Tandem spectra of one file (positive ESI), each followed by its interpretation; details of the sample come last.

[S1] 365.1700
62.9881 2
67.0547 3
70.0656 5 C4H8N+
82.0650 3
84.0447 3
84.0810 13 C5H10N+
116.0700 3
191.1181 11 C11H15N2O+
269.1120 4
275.1754 58 C16H23N2O2+ (C2H2O4 lost)
293.1527 3
321.1803 96 C17H25N2O4+ (CO2 lost)
322.1836 10
347.1607 62 C18H23N2O5+ (H2O lost)
348.1607 3
365.1711 100 C18H25N2O6+ (precursor)
Interpretation: The ion is C18H25N2O6+. (p = 0.98). Retention 2.2 min.

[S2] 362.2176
60.0812 18 C3H10N+
67.0545 2 C5H7+
85.0285 48 C4H5O2+
95.0855 43 C7H11+
109.1013 8 C8H13+
121.1013 2 C9H13+
137.0961 25 C9H13O+
139.0754 12 C8H11O2+
144.1019 5 C7H14NO2+
155.1067 10 C9H15O2+
165.0911 44 C10H13O2+
173.0380 2
183.1016 12 C10H15O3+
201.1121 11 C10H17O4+
239.1278 28
267.1240 3
285.1329 4 C14H21O6+ (C3H11NO lost)
362.2173 100 C17H32NO7+ (precursor)
Interpretation: [M+H]+ of CAR 10:1;O3, C17H31NO7. (p = 0.98). Retention 2.2 min.

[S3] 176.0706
91.0545 2
117.0334 3
120.0807 9 C8H10N+ (C2O2 lost)
130.0652 100 C9H8N+ (CH2O2 lost)
132.0443 14
145.0280 10
148.0757 32 C9H10NO+ (CO lost)
149.0598 2
158.0601 35 C10H8NO+ (H2O lost)
176.0704 20 C10H10NO2+ (precursor)
Interpretation: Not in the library, but it fragments like Indole-3-pyrubate (O=C(O)C(=O)Cc1c[nH]c2ccccc12) offset by -27.9949 = -CO. That gives C10H9NO2 ([M+H]+). Treat the relationship as a lead only. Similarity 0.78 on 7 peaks. Retention 2.3 min.

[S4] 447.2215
56.0572 1
70.0654 5 C4H8N+
72.0809 2 C4H10N+
84.0807 2 C5H10N+
86.0965 1
86.9107 1
138.0525 15 C5H9NNaO2+
154.0477 4 C5H9NNaO3+
207.1105 11 C9H16N2NaO2+
235.1051 11 C10H16N2NaO3+
237.1214 1
253.1158 19 C10H18N2NaO4+
332.1580 1
334.1736 4 C15H25N3NaO4+
350.1689 38 C15H25N3NaO5+ (C5H7NO lost)
351.1721 1
419.2283 1
447.2210 100 C20H32N4NaO6+ (precursor)
Interpretation: Ion C20H32N4NaO6+, likely [M+Na]+ of C20H32N4O6; structure open. Class: Polypeptides. (p = 0.95). Retention 2.3 min.

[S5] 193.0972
58.0656 2
91.0542 6 C7H7+
105.0698 3 C8H9+ (C2H4N2O2 lost)
119.0492 2 C8H7O+ (C2H6N2O lost)
119.0855 2 C9H11+ (CH2N2O2 lost)
131.0853 2
133.0284 1
133.0650 2 C9H9O+ (CH4N2O lost)
133.1010 16
135.0441 11 C8H7O2+ (C2H6N2 lost)
146.0601 13 C9H8NO+ (CH5NO lost)
147.0442 5 C9H7O2+ (CH6N2 lost)
147.0635 7
147.0915 42 C9H11N2+ (CH2O2 lost)
148.0990 2
165.1023 5 C9H13N2O+ (CO lost)
175.1121 4
193.0974 100 C10H13N2O2+ (precursor)
Interpretation: The ion is C10H13N2O2+. (p = 0.99). Retention 2.3 min.

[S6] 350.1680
70.0654 3 C4H8N+
72.0811 3 C4H10N+
84.0443 2 C4H6NO+
84.0808 11 C5H10N+
85.0657 2 C5H9O+
98.0605 2 C5H8NO+
110.9163 3
116.0707 3 C5H10NO2+
138.0524 5 C5H9NNaO2+
154.0474 17 C5H9NNaO3+
207.1106 12 C9H16N2NaO2+
253.1158 45 C10H18N2NaO4+ (C5H7NO lost)
260.2044 2
291.1341 5 C15H19N2O4+ (H6NNaO lost)
303.1633 3
350.1689 100 C15H25N3NaO5+ (precursor)
Interpretation: Ion C15H25N3NaO5+, likely [M+Na]+ of C15H25N3O5; structure open. Class: Carboxylic acids and derivatives. (p = 0.98). Retention 2.3 min.
Chance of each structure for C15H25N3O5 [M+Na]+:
- CC(C)C(NC(=O)C1CC(O)CN1)C(=O)N1CCCC1C(=O)O (in silico): 7%
- CC(=O)NC(C)C(=O)NC(C(=O)N1CCCC1C(=O)O)C(C)C (in silico): 5%
- something else: 88%

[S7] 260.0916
55.9407 4
60.0483 4
79.9348 4
84.0810 20
112.0757 5 C6H10NO+
132.0444 19 C8H6NO+
160.0390 34 C9H6NO2+
260.0909 100 C14H14NO4+ (precursor)
Interpretation: The ion is C14H14NO4+. (p = 0.99). Retention 2.4 min.

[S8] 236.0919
65.0274 4
84.0808 5 C5H10N+
108.0445 32 C6H6NO+
152.1071 5 C9H14NO+ (C3O3 lost)
189.1029 5
190.0858 5 C11H12NO2+ (CH2O2 lost)
208.0968 100 C11H14NO3+ (CO lost)
209.0983 5
213.0788 5
236.0912 61 C12H14NO4+ (precursor)
Interpretation: The ion is C12H14NO4+. (p = 0.99). Retention 2.4 min.

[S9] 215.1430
70.0654 5
81.0700 7 C6H9+
119.0853 9 C9H11+ (C6H8O lost)
121.0647 9 C8H9O+ (C7H10 lost)
131.0854 8 C10H11+ (C5H8O lost)
135.0802 5 C9H11O+ (C6H8 lost)
145.1011 16 C11H13+ (C4H6O lost)
155.0854 7 C12H11+ (C3H8O lost)
157.1011 5 C12H13+ (C3H6O lost)
159.0804 35 C11H11O+ (C4H8 lost)
159.1166 6 C12H15+ (C3H4O lost)
171.1170 8 C13H15+ (C2H4O lost)
173.0960 20 C12H13O+ (C3H6 lost)
173.1321 10 C13H17+ (C2H2O lost)
187.1113 5 C13H15O+ (C2H4 lost)
187.1480 14 C14H19+ (CO lost)
197.1321 16 C15H17+ (H2O lost)
215.1432 100 C15H19O+ (precursor)
Interpretation: Formula only (level 4): ion C15H19O+; adduct uncertain. Retention 2.4 min.

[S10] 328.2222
70.0654 58 C4H8N+
84.0809 10 C5H10N+
85.0285 7 C4H5O2+
86.0962 8 C5H12N+
95.0605 7 C5H7N2+
106.1184 5
110.0711 53 C5H8N3+
112.0867 9 C5H10N3+
116.0706 7 C5H10NO2+
136.0758 43 C8H10NO+
156.0769 22 C6H10N3O2+
169.1334 27 C9H17N2O+
174.8832 6
197.1276 10 C10H17N2O2+
215.1373 8
282.2170 33 C15H28N3O2+ (CH2O2 lost)
328.2230 100 C16H30N3O4+ (precursor)
Interpretation: The ion is C16H30N3O4+. (p = 0.99). Retention 2.4 min.

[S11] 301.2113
70.0653 3
72.0811 4
84.0809 59 C5H10N+
86.0965 3 C5H12N+
114.0664 4
126.0914 4 C7H12NO+
128.0708 3
129.1022 3
130.0863 32 C6H12NO2+
142.1228 5
172.0976 3 C8H14NO3+
179.1155 2
196.1696 71 C12H22NO+
241.1906 24 C13H25N2O2+ (C2H4O2 lost)
256.1000 2
259.2010 15 C13H27N2O3+ (C2H2O lost)
283.1058 9
301.2119 100 C15H29N2O4+ (precursor)
Interpretation: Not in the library, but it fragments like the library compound (CCCNCCCCC(NC(C)=O)C(=O)O) offset by +70.0419 = +C4H6O. Ion C15H29N2O4+, neutral C15H28N2O4. The formula is firmer than the structure. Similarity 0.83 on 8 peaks. Retention 2.4 min.

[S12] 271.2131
64.9163 4
68.0739 4
70.0653 5 C4H8N+
84.0807 7 C5H10N+
110.0712 6 C5H8N3+
112.1123 11 C7H14N+
113.0708 27 C5H9N2O+
150.0334 5
155.1179 11 C8H15N2O+
197.1286 34 C10H17N2O2+ (C3H10N2 lost)
226.0893 6
249.8832 4
254.1860 32 C13H24N3O2+ (NH3 lost)
271.2129 100 C13H27N4O2+ (precursor)
Interpretation: Level 4: C13H26N4O2 | [M+H]+. Retention 2.5 min.

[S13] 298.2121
69.0702 3
95.0605 9 C5H7N2+
110.0713 75 C5H8N3+
112.0869 6 C5H10N3+
123.0440 19
137.0600 3
149.0596 7
156.0769 27 C6H10N3O2+
163.0755 3
175.0755 10
218.1538 9
252.2069 32 C14H26N3O+ (CH2O2 lost)
253.2114 2
254.2221 2 C14H28N3O+ (CO2 lost)
298.2122 100 C15H28N3O3+ (precursor)
Interpretation: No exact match. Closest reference: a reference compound, CCCCCC(CC)NC(Cc1cnc[nH]1)C(=O)O ([M+H]+ 268.2020), shifted by +30.0106 (+CH2O). That gives C15H27N3O3 ([M+H]+). Treat the relationship as a lead only. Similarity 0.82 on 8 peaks. Retention 2.5 min.

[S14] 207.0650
84.0806 4
91.0543 48 C7H7+
91.9132 4
105.0701 5 C8H9+
119.0492 77 C8H7O+ (C3H4O3 lost)
119.0856 4
147.0440 59 C9H7O2+ (C2H4O2 lost)
147.0809 13
147.1166 14
151.0758 4
161.0963 8
162.0550 4
165.1126 4
175.0391 100 C10H7O3+ (CH4O lost)
179.0698 6 C10H11O3+ (CO lost)
189.0912 5
189.1278 5
207.0644 36 C11H11O4+ (precursor)
Interpretation: The ion is C11H11O4+. Class: Cinnamic acids and derivatives. (p = 1.00). Retention 2.5 min.

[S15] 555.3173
72.0811 6 C4H10N+
84.0810 21 C5H10N+
95.9282 5
98.0965 25 C6H12N+
112.1120 86 C7H14N+
129.1385 90 C7H17N2+
151.0757 9 C9H11O2+
155.1180 27 C8H15N2O+
163.0393 60 C9H7O3+
191.0704 100 C11H11O3+
220.0972 7 C12H14NO3+
247.1435 8 C14H19N2O2+
248.1280 52 C14H18NO3+
319.2009 30 C18H27N2O3+
376.2228 6 C20H30N3O4+
391.2336 8 C20H31N4O4+
393.2823 15
555.3171 60 C30H43N4O6+ (precursor)
Interpretation: Ion C30H43N4O6+, likely [M+H]+ of C30H42N4O6; structure open. (p = 0.93). Retention 2.5 min.

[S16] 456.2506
70.0654 8 C4H8N+
72.0810 48 C4H10N+
84.0809 11 C5H10N+
86.0961 8 C5H12N+
110.0712 12 C5H8N3+
116.0700 7 C5H10NO2+
140.0697 8 C7H10NO2+
147.0434 49 C9H7O2+
148.0762 14 C9H10NO+
168.0651 11 C8H10NO3+
206.1169 27 C12H16NO2+
222.1127 100 C12H16NO3+
239.1396 12 C12H19N2O3+
293.1863 15 C16H25N2O3+
294.2186 13
310.2121 50 C16H28N3O3+
366.1553 7
456.2501 32 C25H34N3O5+ (precursor)
Interpretation: Ion C25H34N3O5+, likely [M+H]+ of C25H33N3O5; structure open. (p = 0.92). Retention 2.6 min.

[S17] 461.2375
70.0654 9 C4H8N+
84.0810 10 C5H10N+
86.0966 20 C5H12N+
138.0528 12 C5H9NNaO2+
221.1267 10 C10H18N2NaO2+
235.1043 9 C7H15N4O5+
267.1320 24 C11H20N2NaO4+
364.1844 50 C16H27N3NaO5+ (C5H7NO lost)
461.2376 100 C21H34N4NaO6+ (precursor)
Interpretation: Ion C21H34N4NaO6+, likely [M+Na]+ of C21H34N4O6; structure open. (p = 0.97). Retention 2.6 min.

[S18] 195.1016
58.0657 13
79.0541 20 C6H7+
81.0700 7 C6H9+
91.0540 6 C7H7+
93.0699 38 C7H9+
107.0490 19 C7H7O+ (C4H8O2 lost)
107.0855 40 C8H11+ (C3H4O3 lost)
117.0699 13 C9H9+ (C2H6O3 lost)
121.0647 29 C8H9O+ (C3H6O2 lost)
121.1013 13 C9H13+ (C2H2O3 lost)
131.0858 28 C10H11+ (CH2O2 + H2O lost)
135.0442 31 C8H7O2+ (C3H8O lost)
135.0804 68 C9H11O+ (C2H4O2 lost)
139.0749 6 C8H11O2+ (C3H4O lost)
149.0962 51 C10H13O+ (CH2O2 lost)
153.0548 26 C8H9O3+ (C3H6 lost)
177.0911 24 C11H13O2+ (H2O lost)
195.1016 100 C11H15O3+ (precursor)
Interpretation: The ion is C11H15O3+. (p = 1.00). Retention 2.6 min.

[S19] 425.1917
69.0338 1
70.0654 2 C4H8N+
72.0811 1
84.0810 2 C5H10N+
99.0440 3 C5H7O2+
103.0389 1
117.0546 2 C5H9O3+
127.0390 2 C6H7O3+
147.0917 30 C9H11N2+
189.1025 2 C11H13N2O+
245.1283 1
263.1390 2 C14H19N2O3+
281.1497 6 C14H21N2O4+
323.1600 6 C16H23N2O5+
363.1914 9 C19H27N2O5+ (CH2O3 lost)
365.1708 13 C18H25N2O6+ (C2H4O2 lost)
407.1810 1
425.1917 100 C20H29N2O8+ (precursor)
Interpretation: Ion C20H29N2O8+, likely [M+H]+ of C20H28N2O8; structure open. Class: Benzimidazoles. (p = 0.97). Retention 2.6 min.

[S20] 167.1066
55.0183 4
67.0546 4 C5H7+
79.0545 29 C6H7+ (C4H8O2 lost)
84.9599 22
91.0542 13 C7H7+ (C3H8O2 lost)
93.0698 31 C7H9+ (C3H6O2 lost)
105.0698 34 C8H9+ (C2H6O2 lost)
107.0491 8 C7H7O+ (C3H8O lost)
107.0855 81 C8H11+ (C2H4O2 lost)
120.0808 16
121.0650 11 C8H9O+ (C2H6O lost)
121.0840 4
121.1013 32 C9H13+ (CH2O2 lost)
123.0439 9 C7H7O2+ (C3H8 lost)
131.0856 40 C10H11+ (2 H2O lost)
137.0960 15 C9H13O+ (CH2O lost)
149.0961 100 C10H13O+ (H2O lost)
167.1067 52 C10H15O2+ (precursor)
Interpretation: Formula only (level 4): C10H14O2, [M+H]+. Retention 2.6 min.

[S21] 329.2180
70.0655 7 C4H8N+
84.0810 10 C5H10N+
85.0287 2
86.0964 21 C5H12N+
112.1122 24 C7H14N+
116.0706 8 C5H10NO2+
123.0444 3
151.0750 2
158.0814 13 C7H12NO3+
162.0678 3
206.1655 3
269.1987 2
299.0901 2
311.2072 100 C15H27N4O3+ (H2O lost)
312.2091 7
Interpretation: Best formula C15H28N4O4 as [M+H]+; not identified further. Retention 2.6 min.

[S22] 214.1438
62.0604 3
70.0653 20 C4H8N+
71.0689 4
84.0809 3
107.0856 4
124.1120 11 C8H14N+ (C3H6O3 lost)
141.0005 2
170.1178 8 C9H16NO2+ (C2H4O lost)
196.1332 95 C11H18NO2+ (H2O lost)
214.1439 100 C11H20NO3+ (precursor)
Interpretation: The ion is C11H20NO3+. (p = 0.99). Retention 2.6 min.

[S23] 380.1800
70.0656 2 C4H8N+
84.0808 5 C5H10N+
86.0964 2 C5H12N+
138.0525 6 C5H9NNaO2+
140.0315 1
150.0066 1
152.0325 2 C5H7NNaO3+
170.0423 19 C5H9NNaO4+
187.1440 2 C9H19N2O2+
207.1105 2
237.1211 12 C10H18N2NaO3+
265.1155 3 C11H18N2NaO4+
283.1263 40 C11H20N2NaO5+ (C5H7NO lost)
284.1294 2
362.1669 3
380.1786 100 C16H27N3NaO6+ (precursor)
Interpretation: Ion C16H27N3NaO6+, likely [M+Na]+ of C16H27N3O6; structure open. Class: Carboxylic acids and derivatives. (p = 0.98). Retention 2.6 min.

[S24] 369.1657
70.0655 3
84.0808 14 C5H10N+
85.9212 2
86.0966 14 C5H12N+
88.9224 2
106.0309 2
110.0712 3
116.0708 4
129.1025 10 C6H13N2O+
130.0867 3
133.9754 2
150.1235 2
178.9544 3
181.0495 100 C9H9O4+
189.1225 6 C8H17N2O3+
192.0636 3
349.1227 3
Interpretation: Ion C17H25N2O7+, likely [M+H]+ of C17H24N2O7; structure open. Class: Carboxylic acids and derivatives. (p = 0.96). Retention 2.6 min.
Chance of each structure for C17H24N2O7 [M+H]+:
- COc1cc(C(=O)NCCCCC(NC(C)=O)C(=O)O)cc(OC)c1O (in silico): 21%
- something else: 79%

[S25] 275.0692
58.9954 4
76.0218 50 C2H6NS+
84.0445 10 C4H6NO+
130.0499 100 C5H8NO3+
131.0533 2
141.0480 2
142.0323 2
170.0268 8 C7H8NO2S+
172.0604 20 C7H10NO4+
183.0581 2
187.0537 4
229.0647 5 C9H13N2O3S+ (CH2O2 lost)
233.0595 5 C8H13N2O4S+ (C2H2O lost)
247.0742 3
257.0594 3
Interpretation: The ion is C10H15N2O5S+. Class: Carboxylic acids and derivatives. (p = 0.99). Retention 2.7 min.

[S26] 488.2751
72.0810 85 C4H10N+
100.0756 7 C5H10NO+
112.1120 7 C7H14N+
123.0438 8 C7H7O2+
137.0597 24 C8H9O2+
165.0547 12 C9H9O3+
179.0699 6 C10H11O3+
221.1288 12 C12H17N2O2+
222.1125 84 C12H16NO3+
235.1438 19 C13H19N2O2+
236.1281 100 C13H18NO3+
293.1857 5 C16H25N2O3+
306.2161 9
307.2013 7 C17H27N2O3+
310.2124 5 C16H28N3O3+
324.2279 6 C17H30N3O3+
471.2467 9
488.2752 72 C26H38N3O6+ (precursor)
Interpretation: The ion is C26H38N3O6+. Class: Phenols. (p = 0.98). Retention 2.7 min.

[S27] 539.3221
84.0806 12 C5H10N+
98.0964 18 C6H12N+
112.1120 82 C7H14N+
129.1386 91 C7H17N2+
147.0440 93 C9H7O2+
151.0751 12 C9H11O2+
155.1180 20 C8H15N2O+
191.0702 100 C11H11O3+
204.1018 26 C12H14NO2+
214.1918 7 C11H24N3O+
247.1442 23 C14H19N2O2+
248.1279 58 C14H18NO3+
275.1745 11 C16H23N2O2+
319.2009 31 C18H27N2O3+
360.2282 10 C20H30N3O3+
375.2368 17
393.2865 11 C21H37N4O3+
539.3219 69 C30H43N4O5+ (precursor)
Interpretation: Ion C30H43N4O5+, likely [M+H]+ of C30H42N4O5; structure open. (p = 0.97). Retention 2.7 min.
Chance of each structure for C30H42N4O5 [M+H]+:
- COc1ccc(C=CC(=O)N2CCCCNCCCNC(c3ccc(O)cc3)CC(=O)NCCC2)cc1OC (in silico): 13%
- something else: 87%

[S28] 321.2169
60.0449 2 C2H6NO+
67.0546 1 C5H7+
72.0448 1
84.0444 1 C4H6NO+
84.0808 28 C5H10N+
85.0648 5 C5H9O+
86.0965 6 C5H12N+
109.0648 2 C7H9O+
121.0891 1
126.0912 8 C7H12NO+
130.0866 12 C6H12NO2+
150.1277 21 C10H16N+
154.0860 1 C8H12NO2+
172.0966 2 C8H14NO3+
234.1859 1 C15H24NO+ (C3H5NO2 lost)
279.2062 2 C16H27N2O2+ (C2H2O lost)
321.2169 100 C18H29N2O3+ (precursor)
Interpretation: Best ion formula, uncertain: C18H29N2O3+. This ion alone may not settle the call. (p = 0.51). Retention 2.7 min.

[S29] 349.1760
56.0500 2 C3H6N+
76.0219 11
84.0807 8 C5H10N+
85.0646 2 C5H9O+
112.1119 6 C7H14N+
130.0496 14 C5H8NO3+
138.0914 2 C8H12NO+
147.0443 2 C9H7O2+
156.0810 6 C11H10N+
172.0609 3 C7H10NO4+
204.1027 3 C12H14NO2+
212.8029 2
243.1123 2 C14H15N2O2+
257.1651 3 C16H21N2O+ (C2H4O4 lost)
285.1600 15 C17H21N2O2+ (CH2O2 + H2O lost)
303.1350 3 C16H19N2O4+ (C2H6O lost)
303.1696 41 C17H23N2O3+ (CH2O2 lost)
349.1756 100 C18H25N2O5+ (precursor)
Interpretation: The ion is C18H25N2O5+. (p = 0.98). Retention 2.7 min.
Chance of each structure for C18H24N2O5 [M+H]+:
- Enalaprilat, CC(NC(CCc1ccccc1)C(=O)O)C(=O)N1CCCC1C(=O)O: 23%
- Funebrine, CC1OC(=O)C(N=Cc2ccc(CO)n2C2C(=O)OC(C)C2C)C1C: 7%
- something else: 70%

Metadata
Source: Mus musculus
Instrument: Q Exactive
Sample: strain: C57BL/6N; social defeat: SD; material: feces; method: C18 reverse phase, positive mode, Q Exactive; latitude and longitude as deposited: 40.10 N, 107.25 W; setting: normal light:dark cycle; treatment: vehicle (borate-buffered saline); time: day 62
Data set: ONR Primary - Stool
MassIVE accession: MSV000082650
